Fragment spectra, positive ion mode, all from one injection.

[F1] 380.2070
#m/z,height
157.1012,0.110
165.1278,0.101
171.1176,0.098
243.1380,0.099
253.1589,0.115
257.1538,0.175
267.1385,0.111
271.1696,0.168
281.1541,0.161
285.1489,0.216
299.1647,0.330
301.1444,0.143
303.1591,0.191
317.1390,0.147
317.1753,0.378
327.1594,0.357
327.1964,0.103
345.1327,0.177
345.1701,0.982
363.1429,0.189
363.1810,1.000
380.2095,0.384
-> Ion C20H30NO6+, likely [M+NH4]+ of C20H26O6; structure open. (p = 0.96). Retention 411 s.
Fragment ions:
- 157.1012 = C12H13+
- 165.1278 = C11H17O+
- 171.1176 = C13H15+
- 243.1380 = C16H19O2+
- 253.1589 = C18H21O+
- 257.1538 = C17H21O2+
- 267.1385 = C18H19O2+
- 271.1696 = C18H23O2+
- 281.1541 = C19H21O2+ loss of CH9NO4
- 285.1489 = C18H21O3+ loss of C2H9NO3
- 299.1647 = C19H23O3+ loss of CH7NO3
- 301.1444 = C18H21O4+ loss of C2H9NO2
- 303.1591 = C18H23O4+ loss of C2H7NO2
- 317.1390 = C18H21O5+ loss of C2H9NO
- 317.1753 = C19H25O4+ loss of CH5NO2
- 327.1594 = C20H23O4+ loss of 2 H2O + NH3
- 345.1701 = C20H25O5+ loss of H2O + NH3
- 363.1810 = C20H27O6+ loss of NH3
- 380.2095 = C20H30NO6+ (precursor)

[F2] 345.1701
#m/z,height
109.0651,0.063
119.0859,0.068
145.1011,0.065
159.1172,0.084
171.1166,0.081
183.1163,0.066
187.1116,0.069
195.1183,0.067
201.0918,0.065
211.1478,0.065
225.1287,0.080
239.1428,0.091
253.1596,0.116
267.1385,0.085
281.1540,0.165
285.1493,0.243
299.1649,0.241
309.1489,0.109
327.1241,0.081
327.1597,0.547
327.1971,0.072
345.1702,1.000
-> Ion formula C20H25O5+; adduct and structure open. (p = 1.00). Retention 411 s.
Fragment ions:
- 109.0651 = C7H9O+
- 119.0859 = C9H11+
- 145.1011 = C11H13+
- 159.1172 = C12H15+
- 171.1166 = C13H15+
- 183.1163 = C14H15+
- 187.1116 = C13H15O+
- 201.0918 = C13H13O2+
- 211.1478 = C16H19+
- 239.1428 = C17H19O+
- 253.1596 = C18H21O+ loss of C2H4O4
- 267.1385 = C18H19O2+ loss of C2H6O3
- 281.1540 = C19H21O2+ loss of CH2O2 + H2O
- 285.1493 = C18H21O3+ loss of C2H4O2
- 299.1649 = C19H23O3+ loss of CH2O2
- 309.1489 = C20H21O3+ loss of 2 H2O
- 327.1597 = C20H23O4+ loss of H2O
- 345.1702 = C20H25O5+ (precursor)

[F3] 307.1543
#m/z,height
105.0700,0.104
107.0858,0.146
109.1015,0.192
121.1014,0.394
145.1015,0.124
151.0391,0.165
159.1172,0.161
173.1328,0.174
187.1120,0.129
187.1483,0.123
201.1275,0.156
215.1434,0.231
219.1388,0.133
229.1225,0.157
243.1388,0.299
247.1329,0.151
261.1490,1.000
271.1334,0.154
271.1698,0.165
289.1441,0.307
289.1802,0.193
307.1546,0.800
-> Ion formula C17H23O5+; adduct and structure open. (p = 1.00). Retention 413 s.
Fragment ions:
- 105.0700 = C8H9+
- 107.0858 = C8H11+
- 109.1015 = C8H13+
- 121.1014 = C9H13+
- 145.1015 = C11H13+
- 151.0391 = C8H7O3+
- 159.1172 = C12H15+
- 173.1328 = C13H17+
- 187.1120 = C13H15O+
- 187.1483 = C14H19+
- 201.1275 = C14H17O+
- 215.1434 = C15H19O+ loss of C2H4O4
- 219.1388 = C14H19O2+ loss of C3H4O3
- 229.1225 = C15H17O2+ loss of C2H6O3
- 243.1388 = C16H19O2+ loss of CH2O2 + H2O
- 247.1329 = C15H19O3+ loss of C2H4O2
- 261.1490 = C16H21O3+ loss of CH2O2
- 271.1334 = C17H19O3+ loss of 2 H2O
- 289.1441 = C17H21O4+ loss of H2O
- 307.1546 = C17H23O5+ (precursor)

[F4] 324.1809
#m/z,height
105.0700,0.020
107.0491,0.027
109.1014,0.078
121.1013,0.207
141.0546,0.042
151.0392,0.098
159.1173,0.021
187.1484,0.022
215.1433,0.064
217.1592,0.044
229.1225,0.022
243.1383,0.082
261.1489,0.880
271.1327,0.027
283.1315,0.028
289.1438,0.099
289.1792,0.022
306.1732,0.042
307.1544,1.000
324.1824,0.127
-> Ion C17H26NO5+, likely [M+NH4]+ of C17H22O5; structure open. (p = 0.99). Retention 415 s.
Fragment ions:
- 109.1014 = C8H13+
- 121.1013 = C9H13+
- 141.0546 = C7H9O3+
- 151.0392 = C8H7O3+
- 215.1433 = C15H19O+
- 217.1592 = C15H21O+
- 243.1383 = C16H19O2+ loss of CH7NO3
- 261.1489 = C16H21O3+ loss of CH5NO2
- 289.1438 = C17H21O4+ loss of H2O + NH3
- 307.1544 = C17H23O5+ loss of NH3
- 324.1824 = C17H26NO5+ (precursor)

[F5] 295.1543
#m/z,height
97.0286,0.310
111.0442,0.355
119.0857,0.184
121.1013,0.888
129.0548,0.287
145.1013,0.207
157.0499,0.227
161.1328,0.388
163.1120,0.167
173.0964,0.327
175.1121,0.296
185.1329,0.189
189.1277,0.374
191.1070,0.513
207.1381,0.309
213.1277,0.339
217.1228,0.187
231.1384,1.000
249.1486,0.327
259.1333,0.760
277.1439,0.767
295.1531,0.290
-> Ion C16H23O5+, likely [M+H]+ of C16H22O5; structure open. (p = 0.96). Retention 416 s.
Fragment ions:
- 97.0286 = C5H5O2+
- 111.0442 = C6H7O2+
- 119.0857 = C9H11+
- 121.1013 = C9H13+
- 129.0548 = C6H9O3+
- 145.1013 = C11H13+
- 157.0499 = C7H9O4+
- 161.1328 = C12H17+
- 163.1120 = C11H15O+
- 173.0964 = C12H13O+
- 175.1121 = C12H15O+
- 185.1329 = C14H17+
- 189.1277 = C13H17O+
- 191.1070 = C12H15O2+
- 207.1381 = C13H19O2+ loss of C3H4O3
- 213.1277 = C15H17O+ loss of CH6O4
- 217.1228 = C14H17O2+ loss of C2H6O3
- 231.1384 = C15H19O2+ loss of CH2O2 + H2O
- 249.1486 = C15H21O3+ loss of CH2O2
- 259.1333 = C16H19O3+ loss of 2 H2O
- 277.1439 = C16H21O4+ loss of H2O
- 295.1531 = C16H23O5+ (precursor)

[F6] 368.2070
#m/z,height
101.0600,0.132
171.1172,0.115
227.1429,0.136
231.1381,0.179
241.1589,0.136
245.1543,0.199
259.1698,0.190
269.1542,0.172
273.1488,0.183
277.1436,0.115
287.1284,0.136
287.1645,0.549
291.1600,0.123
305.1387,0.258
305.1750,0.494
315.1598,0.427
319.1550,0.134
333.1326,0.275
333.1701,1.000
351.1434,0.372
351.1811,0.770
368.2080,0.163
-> Ion C19H30NO6+, likely [M+NH4]+ of C19H26O6; structure open. (p = 0.97). Retention 417 s.
Fragment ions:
- 101.0600 = C5H9O2+
- 171.1172 = C13H15+
- 227.1429 = C16H19O+
- 231.1381 = C15H19O2+
- 241.1589 = C17H21O+
- 245.1543 = C16H21O2+
- 259.1698 = C17H23O2+
- 269.1542 = C18H21O2+ loss of CH9NO4
- 273.1488 = C17H21O3+ loss of C2H9NO3
- 277.1436 = C16H21O4+ loss of C3H9NO2
- 287.1284 = C17H19O4+ loss of C2H11NO2
- 287.1645 = C18H23O3+ loss of CH7NO3
- 291.1600 = C17H23O4+ loss of C2H7NO2
- 305.1387 = C17H21O5+ loss of C2H9NO
- 305.1750 = C18H25O4+ loss of CH5NO2
- 315.1598 = C19H23O4+ loss of 2 H2O + NH3
- 319.1550 = C18H23O5+ loss of CH7NO
- 333.1701 = C19H25O5+ loss of H2O + NH3
- 351.1811 = C19H27O6+ loss of NH3
- 368.2080 = C19H30NO6+ (precursor)

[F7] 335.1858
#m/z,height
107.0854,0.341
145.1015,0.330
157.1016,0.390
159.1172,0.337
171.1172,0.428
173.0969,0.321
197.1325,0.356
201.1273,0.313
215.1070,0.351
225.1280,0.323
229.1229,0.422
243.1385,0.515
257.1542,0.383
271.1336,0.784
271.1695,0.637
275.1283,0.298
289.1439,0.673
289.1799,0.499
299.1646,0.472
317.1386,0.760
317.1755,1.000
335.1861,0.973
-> Ion formula C19H27O5+; adduct and structure open. (p = 1.00). Retention 420 s.
Fragment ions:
- 107.0854 = C8H11+
- 145.1015 = C11H13+
- 157.1016 = C12H13+
- 159.1172 = C12H15+
- 171.1172 = C13H15+
- 173.0969 = C12H13O+
- 197.1325 = C15H17+
- 201.1273 = C14H17O+
- 215.1070 = C14H15O2+
- 225.1280 = C16H17O+
- 229.1229 = C15H17O2+
- 243.1385 = C16H19O2+ loss of C3H8O3
- 257.1542 = C17H21O2+ loss of C2H6O3
- 271.1336 = C17H19O3+ loss of C2H8O2
- 271.1695 = C18H23O2+ loss of CH2O2 + H2O
- 275.1283 = C16H19O4+ loss of C3H8O
- 289.1439 = C17H21O4+ loss of C2H6O
- 289.1799 = C18H25O3+ loss of CH2O2
- 299.1646 = C19H23O3+ loss of 2 H2O
- 317.1755 = C19H25O4+ loss of H2O
- 335.1861 = C19H27O5+ (precursor)

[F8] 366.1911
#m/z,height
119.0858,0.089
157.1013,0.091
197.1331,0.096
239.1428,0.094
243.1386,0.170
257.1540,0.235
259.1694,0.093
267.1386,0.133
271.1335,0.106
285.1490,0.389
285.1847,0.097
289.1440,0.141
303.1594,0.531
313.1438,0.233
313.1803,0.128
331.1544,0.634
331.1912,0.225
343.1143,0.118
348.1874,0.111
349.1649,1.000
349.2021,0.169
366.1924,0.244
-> Ion C19H28NO6+, likely [M+NH4]+ of C19H24O6; structure open. (p = 0.98). Retention 421 s.
Fragment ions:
- 119.0858 = C9H11+
- 157.1013 = C12H13+
- 197.1331 = C15H17+
- 239.1428 = C17H19O+
- 243.1386 = C16H19O2+
- 257.1540 = C17H21O2+
- 259.1694 = C17H23O2+
- 267.1386 = C18H19O2+ loss of CH9NO4
- 271.1335 = C17H19O3+ loss of C2H9NO3
- 285.1490 = C18H21O3+ loss of CH7NO3
- 289.1440 = C17H21O4+ loss of C2H7NO2
- 303.1594 = C18H23O4+ loss of CH5NO2
- 313.1438 = C19H21O4+ loss of 2 H2O + NH3
- 331.1544 = C19H23O5+ loss of H2O + NH3
- 349.1649 = C19H25O6+ loss of NH3
- 366.1924 = C19H28NO6+ (precursor)

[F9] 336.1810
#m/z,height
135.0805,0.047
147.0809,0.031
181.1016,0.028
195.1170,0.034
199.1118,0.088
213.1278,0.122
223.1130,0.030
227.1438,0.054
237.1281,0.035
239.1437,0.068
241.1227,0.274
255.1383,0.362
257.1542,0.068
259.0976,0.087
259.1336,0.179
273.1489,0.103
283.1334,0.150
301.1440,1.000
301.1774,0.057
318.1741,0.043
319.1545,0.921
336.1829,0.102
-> Ion C18H26NO5+, likely [M+NH4]+ of C18H22O5; structure open. (p = 0.99). Retention 422 s.
Fragment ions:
- 135.0805 = C9H11O+
- 199.1118 = C14H15O+
- 213.1278 = C15H17O+
- 227.1438 = C16H19O+
- 239.1437 = C17H19O+ loss of CH7NO4
- 241.1227 = C16H17O2+ loss of C2H9NO3
- 255.1383 = C17H19O2+ loss of CH7NO3
- 257.1542 = C17H21O2+ loss of CH5NO3
- 259.0976 = C15H15O4+ loss of C3H11NO
- 259.1336 = C16H19O3+ loss of C2H7NO2
- 273.1489 = C17H21O3+ loss of CH5NO2
- 283.1334 = C18H19O3+ loss of 2 H2O + NH3
- 301.1440 = C18H21O4+ loss of H2O + NH3
- 319.1545 = C18H23O5+ loss of NH3
- 336.1829 = C18H26NO5+ (precursor)

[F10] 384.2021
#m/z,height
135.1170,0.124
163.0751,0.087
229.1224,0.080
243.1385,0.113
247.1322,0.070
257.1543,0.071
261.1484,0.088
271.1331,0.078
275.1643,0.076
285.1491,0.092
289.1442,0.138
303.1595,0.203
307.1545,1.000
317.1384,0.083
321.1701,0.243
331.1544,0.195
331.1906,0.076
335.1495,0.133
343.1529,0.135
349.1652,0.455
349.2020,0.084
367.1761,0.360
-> Ion C19H30NO7+, likely [M+NH4]+ of C19H26O7; structure open. (p = 0.96). Retention 423 s.
Fragment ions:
- 135.1170 = C10H15+
- 163.0751 = C10H11O2+
- 243.1385 = C16H19O2+
- 247.1322 = C15H19O3+
- 257.1543 = C17H21O2+
- 261.1484 = C16H21O3+
- 271.1331 = C17H19O3+
- 275.1643 = C17H23O3+
- 285.1491 = C18H21O3+ loss of CH9NO4
- 289.1442 = C17H21O4+ loss of C2H9NO3
- 303.1595 = C18H23O4+ loss of CH7NO3
- 307.1545 = C17H23O5+ loss of C2H7NO2
- 317.1384 = C18H21O5+ loss of CH9NO2
- 321.1701 = C18H25O5+ loss of CH5NO2
- 331.1544 = C19H23O5+ loss of 2 H2O + NH3
- 335.1495 = C18H23O6+ loss of CH7NO
- 349.1652 = C19H25O6+ loss of H2O + NH3
- 367.1761 = C19H27O7+ loss of NH3

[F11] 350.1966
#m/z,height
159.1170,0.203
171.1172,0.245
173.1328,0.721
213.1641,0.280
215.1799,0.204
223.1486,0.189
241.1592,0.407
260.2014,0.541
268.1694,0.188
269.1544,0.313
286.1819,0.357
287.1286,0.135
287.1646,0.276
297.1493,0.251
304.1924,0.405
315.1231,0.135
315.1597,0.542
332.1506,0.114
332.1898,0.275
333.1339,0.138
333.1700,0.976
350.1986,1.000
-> Unassigned. Retention 423 s.

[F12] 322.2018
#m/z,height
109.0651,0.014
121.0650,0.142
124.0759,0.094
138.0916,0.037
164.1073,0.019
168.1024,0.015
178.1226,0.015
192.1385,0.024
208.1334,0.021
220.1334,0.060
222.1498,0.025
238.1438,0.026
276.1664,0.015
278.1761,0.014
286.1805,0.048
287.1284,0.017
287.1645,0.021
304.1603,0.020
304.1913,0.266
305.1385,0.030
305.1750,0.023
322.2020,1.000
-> Ion formula C18H28NO4+; adduct and structure open. (p = 1.00). Retention 424 s.
Fragment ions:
- 109.0651 = C7H9O+
- 121.0650 = C8H9O+
- 124.0759 = C7H10NO+
- 138.0916 = C8H12NO+
- 164.1073 = C10H14NO+
- 168.1024 = C9H14NO2+
- 178.1226 = C11H16NO+
- 192.1385 = C12H18NO+
- 208.1334 = C12H18NO2+
- 220.1334 = C13H18NO2+
- 222.1498 = C13H20NO2+
- 238.1438 = C13H20NO3+ loss of C5H8O
- 278.1761 = C16H24NO3+ loss of C2H4O
- 286.1805 = C18H24NO2+ loss of 2 H2O
- 287.1645 = C18H23O3+ loss of H2O + NH3
- 304.1913 = C18H26NO3+ loss of H2O
- 305.1750 = C18H25O4+ loss of NH3
- 322.2020 = C18H28NO4+ (precursor)

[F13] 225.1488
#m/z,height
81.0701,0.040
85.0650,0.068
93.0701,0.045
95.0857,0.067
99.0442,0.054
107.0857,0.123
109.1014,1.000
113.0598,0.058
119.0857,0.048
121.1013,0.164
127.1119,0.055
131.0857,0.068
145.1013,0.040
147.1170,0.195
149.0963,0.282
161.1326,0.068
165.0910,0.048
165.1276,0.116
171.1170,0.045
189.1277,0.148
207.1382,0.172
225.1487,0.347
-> Ion C13H21O3+, likely [M+H]+ of C13H20O3; structure open. (p = 0.90). Retention 427 s.
Fragment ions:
- 81.0701 = C6H9+
- 85.0650 = C5H9O+
- 93.0701 = C7H9+
- 95.0857 = C7H11+
- 99.0442 = C5H7O2+
- 107.0857 = C8H11+
- 109.1014 = C8H13+
- 113.0598 = C6H9O2+
- 119.0857 = C9H11+
- 121.1013 = C9H13+
- 127.1119 = C8H15O+ loss of C5H6O2
- 131.0857 = C10H11+ loss of C3H10O3
- 147.1170 = C11H15+ loss of C2H6O3
- 149.0963 = C10H13O+ loss of C3H8O2
- 161.1326 = C12H17+ loss of CH2O2 + H2O
- 165.0910 = C10H13O2+ loss of C3H8O
- 165.1276 = C11H17O+ loss of C2H4O2
- 171.1170 = C13H15+ loss of 3 H2O
- 189.1277 = C13H17O+ loss of 2 H2O
- 207.1382 = C13H19O2+ loss of H2O
- 225.1487 = C13H21O3+ (precursor)

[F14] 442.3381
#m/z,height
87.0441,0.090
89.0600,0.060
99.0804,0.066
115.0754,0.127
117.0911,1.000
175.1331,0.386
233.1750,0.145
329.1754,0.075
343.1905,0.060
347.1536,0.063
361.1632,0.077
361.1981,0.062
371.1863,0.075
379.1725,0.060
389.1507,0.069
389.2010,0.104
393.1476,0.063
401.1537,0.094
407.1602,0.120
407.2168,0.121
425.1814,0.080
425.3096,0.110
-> Ion formula C21H48NO8+; adduct and structure open. This ion alone may not settle the call. (p = 0.94). Retention 428 s.
Fragment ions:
- 87.0441 = C4H7O2+
- 89.0600 = C4H9O2+
- 99.0804 = C6H11O+
- 115.0754 = C6H11O2+
- 117.0911 = C6H13O2+
- 175.1331 = C9H19O3+
- 233.1750 = C12H25O4+

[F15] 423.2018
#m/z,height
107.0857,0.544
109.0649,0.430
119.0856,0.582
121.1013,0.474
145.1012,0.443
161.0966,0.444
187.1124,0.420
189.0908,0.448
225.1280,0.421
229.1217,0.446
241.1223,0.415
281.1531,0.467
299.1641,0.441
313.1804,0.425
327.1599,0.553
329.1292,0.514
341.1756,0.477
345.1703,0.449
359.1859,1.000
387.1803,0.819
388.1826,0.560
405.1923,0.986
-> Ion C22H31O8+, likely [M+H]+ of C22H30O8; structure open. (p = 0.94). Retention 428 s.
Fragment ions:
- 107.0857 = C8H11+
- 109.0649 = C7H9O+
- 119.0856 = C9H11+
- 121.1013 = C9H13+
- 145.1012 = C11H13+
- 161.0966 = C11H13O+
- 187.1124 = C13H15O+
- 189.0908 = C12H13O2+
- 225.1280 = C16H17O+
- 229.1217 = C15H17O2+
- 241.1223 = C16H17O2+
- 281.1531 = C19H21O2+
- 299.1641 = C19H23O3+
- 313.1804 = C20H25O3+
- 327.1599 = C20H23O4+ loss of C2H8O4
- 341.1756 = C21H25O4+ loss of CH6O4
- 345.1703 = C20H25O5+ loss of C2H6O3
- 359.1859 = C21H27O5+ loss of CH2O2 + H2O
- 387.1803 = C22H27O6+ loss of 2 H2O
- 405.1923 = C22H29O7+ loss of H2O

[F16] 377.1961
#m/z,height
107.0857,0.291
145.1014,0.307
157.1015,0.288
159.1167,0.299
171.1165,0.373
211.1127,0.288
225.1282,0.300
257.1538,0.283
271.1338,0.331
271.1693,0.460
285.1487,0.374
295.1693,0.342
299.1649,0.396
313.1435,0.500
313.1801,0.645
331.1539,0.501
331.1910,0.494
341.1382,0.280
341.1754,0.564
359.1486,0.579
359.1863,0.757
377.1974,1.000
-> Ion C21H29O6+, likely [M+H]+ of C21H28O6; structure open. (p = 0.93). Retention 430 s.
Fragment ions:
- 107.0857 = C8H11+
- 145.1014 = C11H13+
- 157.1015 = C12H13+
- 159.1167 = C12H15+
- 171.1165 = C13H15+
- 211.1127 = C15H15O+
- 225.1282 = C16H17O+
- 257.1538 = C17H21O2+
- 271.1338 = C17H19O3+
- 271.1693 = C18H23O2+
- 285.1487 = C18H21O3+ loss of C3H8O3
- 295.1693 = C20H23O2+ loss of CH6O4
- 299.1649 = C19H23O3+ loss of C2H6O3
- 313.1435 = C19H21O4+ loss of C2H8O2
- 313.1801 = C20H25O3+ loss of CH2O2 + H2O
- 331.1539 = C19H23O5+ loss of C2H6O
- 331.1910 = C20H27O4+ loss of CH2O2
- 341.1754 = C21H25O4+ loss of 2 H2O
- 359.1863 = C21H27O5+ loss of H2O
- 377.1974 = C21H29O6+ (precursor)

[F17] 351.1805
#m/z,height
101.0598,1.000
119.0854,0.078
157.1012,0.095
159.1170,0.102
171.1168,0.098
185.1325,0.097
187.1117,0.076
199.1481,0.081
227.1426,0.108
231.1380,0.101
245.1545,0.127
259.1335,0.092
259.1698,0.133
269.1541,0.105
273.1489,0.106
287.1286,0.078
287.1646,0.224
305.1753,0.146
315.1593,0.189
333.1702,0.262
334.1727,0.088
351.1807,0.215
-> Ion C19H27O6+, likely [M+H]+ of C19H26O6; structure open. (p = 0.85). Retention 430 s.
Fragment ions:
- 101.0598 = C5H9O2+
- 119.0854 = C9H11+
- 157.1012 = C12H13+
- 159.1170 = C12H15+
- 171.1168 = C13H15+
- 185.1325 = C14H17+
- 187.1117 = C13H15O+
- 199.1481 = C15H19+
- 227.1426 = C16H19O+
- 231.1380 = C15H19O2+
- 245.1545 = C16H21O2+
- 259.1335 = C16H19O3+ loss of C3H8O3
- 259.1698 = C17H23O2+ loss of C2H4O4
- 269.1541 = C18H21O2+ loss of CH6O4
- 273.1489 = C17H21O3+ loss of C2H6O3
- 287.1286 = C17H19O4+ loss of C2H8O2
- 287.1646 = C18H23O3+ loss of CH2O2 + H2O
- 305.1753 = C18H25O4+ loss of CH2O2
- 315.1593 = C19H23O4+ loss of 2 H2O
- 333.1702 = C19H25O5+ loss of H2O
- 351.1807 = C19H27O6+ (precursor)

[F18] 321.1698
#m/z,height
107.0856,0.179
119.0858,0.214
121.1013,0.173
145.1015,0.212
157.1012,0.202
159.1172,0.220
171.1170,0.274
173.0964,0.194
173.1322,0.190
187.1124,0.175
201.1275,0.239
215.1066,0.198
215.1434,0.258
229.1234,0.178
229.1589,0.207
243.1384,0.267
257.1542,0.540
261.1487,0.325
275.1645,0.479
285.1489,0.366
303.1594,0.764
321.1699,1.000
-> Ion formula C18H25O5+; adduct and structure open. (p = 1.00). Retention 434 s.
Fragment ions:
- 107.0856 = C8H11+
- 119.0858 = C9H11+
- 121.1013 = C9H13+
- 145.1015 = C11H13+
- 157.1012 = C12H13+
- 159.1172 = C12H15+
- 171.1170 = C13H15+
- 173.0964 = C12H13O+
- 173.1322 = C13H17+
- 187.1124 = C13H15O+
- 201.1275 = C14H17O+
- 215.1066 = C14H15O2+
- 215.1434 = C15H19O+
- 229.1234 = C15H17O2+ loss of C3H8O3
- 229.1589 = C16H21O+ loss of C2H4O4
- 243.1384 = C16H19O2+ loss of C2H6O3
- 257.1542 = C17H21O2+ loss of CH2O2 + H2O
- 261.1487 = C16H21O3+ loss of C2H4O2
- 275.1645 = C17H23O3+ loss of CH2O2
- 285.1489 = C18H21O3+ loss of 2 H2O
- 303.1594 = C18H23O4+ loss of H2O
- 321.1699 = C18H25O5+ (precursor)

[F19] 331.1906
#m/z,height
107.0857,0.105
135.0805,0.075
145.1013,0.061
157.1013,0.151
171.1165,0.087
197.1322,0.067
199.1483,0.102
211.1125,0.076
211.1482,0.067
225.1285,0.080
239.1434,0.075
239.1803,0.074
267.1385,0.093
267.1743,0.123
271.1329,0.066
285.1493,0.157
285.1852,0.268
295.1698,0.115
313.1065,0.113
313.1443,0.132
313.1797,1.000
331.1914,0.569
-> Ion formula C20H27O4+; adduct and structure open. (p = 1.00). Retention 434 s.
Fragment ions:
- 107.0857 = C8H11+
- 135.0805 = C9H11O+
- 145.1013 = C11H13+
- 157.1013 = C12H13+
- 171.1165 = C13H15+
- 197.1322 = C15H17+
- 199.1483 = C15H19+
- 211.1125 = C15H15O+
- 211.1482 = C16H19+
- 225.1285 = C16H17O+
- 239.1434 = C17H19O+ loss of C3H8O3
- 239.1803 = C18H23+ loss of C2H4O4
- 267.1385 = C18H19O2+ loss of C2H8O2
- 267.1743 = C19H23O+ loss of CH2O2 + H2O
- 271.1329 = C17H19O3+ loss of C3H8O
- 285.1493 = C18H21O3+ loss of C2H6O
- 285.1852 = C19H25O2+ loss of CH2O2
- 295.1698 = C20H23O2+ loss of 2 H2O
- 313.1797 = C20H25O3+ loss of H2O
- 331.1914 = C20H27O4+ (precursor)

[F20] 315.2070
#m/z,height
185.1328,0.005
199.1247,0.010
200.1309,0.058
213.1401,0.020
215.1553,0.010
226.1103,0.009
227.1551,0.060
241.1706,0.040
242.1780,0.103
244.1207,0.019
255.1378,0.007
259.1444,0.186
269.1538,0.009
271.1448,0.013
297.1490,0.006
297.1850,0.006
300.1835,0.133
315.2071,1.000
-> Tentative composition C19H27N2O2+. (p = 0.52). Retention 437 s.
Fragment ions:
- 200.1309 = C13H16N2+•
- 215.1553 = C14H19N2+
- 227.1551 = C15H19N2+ loss of C4H8O2
- 241.1706 = C16H21N2+ loss of C3H6O2
- 242.1780 = C16H22N2+•
- 259.1444 = C15H19N2O2+ loss of C4H8
- 269.1538 = C18H21O2+ loss of CH6N2
- 271.1448 = C16H19N2O2+ loss of C3H8
- 300.1835 = C18H24N2O2+•
- 315.2071 = C19H27N2O2+ (precursor)

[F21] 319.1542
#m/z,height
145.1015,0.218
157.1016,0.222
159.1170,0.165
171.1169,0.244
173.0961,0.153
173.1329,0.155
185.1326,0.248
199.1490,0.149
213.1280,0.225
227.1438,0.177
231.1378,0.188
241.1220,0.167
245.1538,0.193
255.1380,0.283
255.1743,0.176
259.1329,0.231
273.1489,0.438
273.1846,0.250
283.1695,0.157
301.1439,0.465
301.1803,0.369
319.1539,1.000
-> Ion formula C18H23O5+; adduct and structure open. (p = 1.00). Retention 438 s.
Fragment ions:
- 145.1015 = C11H13+
- 157.1016 = C12H13+
- 159.1170 = C12H15+
- 171.1169 = C13H15+
- 173.0961 = C12H13O+
- 173.1329 = C13H17+
- 185.1326 = C14H17+
- 199.1490 = C15H19+
- 213.1280 = C15H17O+
- 227.1438 = C16H19O+ loss of C2H4O4
- 231.1378 = C15H19O2+ loss of C3H4O3
- 241.1220 = C16H17O2+ loss of C2H6O3
- 245.1538 = C16H21O2+ loss of C2H2O3
- 255.1380 = C17H19O2+ loss of CH2O2 + H2O
- 259.1329 = C16H19O3+ loss of C2H4O2
- 273.1489 = C17H21O3+ loss of CH2O2
- 301.1439 = C18H21O4+ loss of H2O
- 319.1539 = C18H23O5+ (precursor)

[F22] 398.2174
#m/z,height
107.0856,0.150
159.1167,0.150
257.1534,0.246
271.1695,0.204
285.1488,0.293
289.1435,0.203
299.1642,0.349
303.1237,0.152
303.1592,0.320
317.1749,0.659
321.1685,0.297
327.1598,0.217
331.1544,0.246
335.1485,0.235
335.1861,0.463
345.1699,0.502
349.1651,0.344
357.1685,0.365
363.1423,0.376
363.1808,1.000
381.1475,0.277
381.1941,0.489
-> Ion C20H32NO7+, likely [M+NH4]+ of C20H28O7; structure open. (p = 0.96). Retention 440 s.
Fragment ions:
- 107.0856 = C8H11+
- 159.1167 = C12H15+
- 257.1534 = C17H21O2+
- 271.1695 = C18H23O2+
- 285.1488 = C18H21O3+
- 289.1435 = C17H21O4+
- 299.1642 = C19H23O3+ loss of CH9NO4
- 303.1237 = C17H19O5+ loss of C3H13NO2
- 303.1592 = C18H23O4+ loss of C2H9NO3
- 317.1749 = C19H25O4+ loss of CH7NO3
- 327.1598 = C20H23O4+ loss of H9NO3
- 331.1544 = C19H23O5+ loss of CH9NO2
- 335.1485 = C18H23O6+ loss of C2H9NO
- 335.1861 = C19H27O5+ loss of CH5NO2
- 345.1699 = C20H25O5+ loss of 2 H2O + NH3
- 349.1651 = C19H25O6+ loss of CH7NO
- 363.1808 = C20H27O6+ loss of H2O + NH3

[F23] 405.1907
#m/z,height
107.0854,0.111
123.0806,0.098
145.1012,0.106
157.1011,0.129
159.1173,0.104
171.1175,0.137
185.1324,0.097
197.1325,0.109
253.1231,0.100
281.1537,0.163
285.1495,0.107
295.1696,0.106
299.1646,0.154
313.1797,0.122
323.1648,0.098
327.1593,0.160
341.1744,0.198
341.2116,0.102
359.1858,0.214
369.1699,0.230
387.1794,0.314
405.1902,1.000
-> Ion formula C22H29O7+; adduct and structure open. (p = 0.99). Retention 441 s.
Fragment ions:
- 107.0854 = C8H11+
- 123.0806 = C8H11O+
- 145.1012 = C11H13+
- 157.1011 = C12H13+
- 159.1173 = C12H15+
- 171.1175 = C13H15+
- 185.1324 = C14H17+
- 197.1325 = C15H17+
- 253.1231 = C17H17O2+
- 281.1537 = C19H21O2+
- 285.1495 = C18H21O3+
- 295.1696 = C20H23O2+
- 299.1646 = C19H23O3+
- 313.1797 = C20H25O3+ loss of C2H4O4
- 323.1648 = C21H23O3+ loss of CH6O4
- 327.1593 = C20H23O4+ loss of C2H6O3
- 341.1744 = C21H25O4+ loss of CH2O2 + H2O
- 359.1858 = C21H27O5+ loss of CH2O2
- 369.1699 = C22H25O5+ loss of 2 H2O
- 387.1794 = C22H27O6+ loss of H2O
- 405.1902 = C22H29O7+ (precursor)

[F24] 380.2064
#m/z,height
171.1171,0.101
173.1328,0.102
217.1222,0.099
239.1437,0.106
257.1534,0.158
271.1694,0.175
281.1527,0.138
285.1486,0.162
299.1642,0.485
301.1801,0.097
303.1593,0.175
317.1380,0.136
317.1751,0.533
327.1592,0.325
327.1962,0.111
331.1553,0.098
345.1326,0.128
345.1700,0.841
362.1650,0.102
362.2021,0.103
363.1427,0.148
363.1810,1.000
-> Ion C20H30NO6+, likely [M+NH4]+ of C20H26O6; structure open. (p = 0.98). Retention 441 s.
Fragment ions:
- 171.1171 = C13H15+
- 173.1328 = C13H17+
- 217.1222 = C14H17O2+
- 239.1437 = C17H19O+
- 257.1534 = C17H21O2+
- 271.1694 = C18H23O2+
- 285.1486 = C18H21O3+ loss of C2H9NO3
- 299.1642 = C19H23O3+ loss of CH7NO3
- 301.1801 = C19H25O3+ loss of CH5NO3
- 303.1593 = C18H23O4+ loss of C2H7NO2
- 317.1380 = C18H21O5+ loss of C2H9NO
- 317.1751 = C19H25O4+ loss of CH5NO2
- 327.1592 = C20H23O4+ loss of 2 H2O + NH3
- 331.1553 = C19H23O5+ loss of CH7NO
- 345.1700 = C20H25O5+ loss of H2O + NH3
- 363.1810 = C20H27O6+ loss of NH3

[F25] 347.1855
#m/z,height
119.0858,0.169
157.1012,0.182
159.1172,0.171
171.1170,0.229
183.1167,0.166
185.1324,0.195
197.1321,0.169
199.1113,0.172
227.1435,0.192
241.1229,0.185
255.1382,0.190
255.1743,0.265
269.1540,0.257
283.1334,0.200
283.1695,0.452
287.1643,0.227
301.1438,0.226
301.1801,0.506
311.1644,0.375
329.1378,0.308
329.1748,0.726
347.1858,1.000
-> Ion formula C20H27O5+; adduct and structure open. (p = 1.00). Retention 442 s.
Fragment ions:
- 119.0858 = C9H11+
- 157.1012 = C12H13+
- 159.1172 = C12H15+
- 171.1170 = C13H15+
- 183.1167 = C14H15+
- 185.1324 = C14H17+
- 197.1321 = C15H17+
- 199.1113 = C14H15O+
- 227.1435 = C16H19O+
- 241.1229 = C16H17O2+
- 255.1382 = C17H19O2+ loss of C3H8O3
- 255.1743 = C18H23O+ loss of C2H4O4
- 269.1540 = C18H21O2+ loss of C2H6O3
- 283.1334 = C18H19O3+ loss of C2H8O2
- 283.1695 = C19H23O2+ loss of CH2O2 + H2O
- 287.1643 = C18H23O3+ loss of C2H4O2
- 301.1438 = C18H21O4+ loss of C2H6O
- 301.1801 = C19H25O3+ loss of CH2O2
- 311.1644 = C20H23O3+ loss of 2 H2O
- 329.1748 = C20H25O4+ loss of H2O
- 347.1858 = C20H27O5+ (precursor)

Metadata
Mass spectrometer: Q Exactive
Run type: pooled QC
Method: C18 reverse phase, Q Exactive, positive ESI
Data set: Lab ETNP 2017 and 2018
